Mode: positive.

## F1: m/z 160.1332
114.128 999 C7H16N+ (CH2O2 lost)
116.966 55
117.966 23
130.982 34
131.954 25
131.982 44
145.997 48
160.133 680 C8H18NO2+ precursor
Annotation?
Composition C8H18NO2+; not identified further. Likely class: Carboxylic acids and derivatives. Estimated probability 1.00. Elutes at 4.8 min.

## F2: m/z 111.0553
55.055 40 C4H7+ (CN2O lost)
56.050 136 C3H6N+ (C2HNO lost)
68.050 103 C4H6N+ (HNCO lost)
69.045 948 C3H5N2+ (C2H2O lost)
83.061 713 C4H7N2+ (CO lost)
84.045 52 C4H6NO+ (HCN lost)
85.040 36
93.070 24
94.029 57 C5H4NO+ (NH3 lost)
111.055 999 C5H7N2O+ precursor
Which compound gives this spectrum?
Composition C5H7N2O+; not identified further. Estimated probability 1.00. Elutes at 5.0 min.

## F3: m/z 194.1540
58.065 69 C3H8N+ (C9H12O lost)
86.097 31 C5H12N+ (C7H8O lost)
91.054 444 C7H7+ (C5H13NO lost)
102.092 123 C5H12NO+ (C7H8 lost)
135.044 12
176.107 23
194.154 999 C12H20NO+ precursor
Which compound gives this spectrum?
Composition C12H20NO+; not identified further. Likely class: Benzene and substituted derivatives. Estimated probability 1.00. Elutes at 4.8 min.
Candidates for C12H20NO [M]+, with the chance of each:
  benzyl-(2-hydroxypropyl)-dimethylazanium, CC(O)C[N+](C)(C)Cc1ccccc1 0.43
  benzyl-(3-hydroxypropyl)-dimethylazanium, C[N+](C)(CCCO)Cc1ccccc1 0.05
  other 0.52

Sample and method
MS platform: Q Exactive HF
Study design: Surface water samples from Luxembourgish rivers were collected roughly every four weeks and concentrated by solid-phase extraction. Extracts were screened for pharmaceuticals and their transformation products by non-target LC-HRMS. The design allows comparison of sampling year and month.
Material: river surface water
Method: LC-HRMS Q Exactive HF, positive mode
Setting: river, Luxembourg monitoring
Extract: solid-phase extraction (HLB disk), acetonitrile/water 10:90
Dataset: Occurrence and Distribution of Pharmaceuticals and their Transformation Products in Luxembourgish Surface
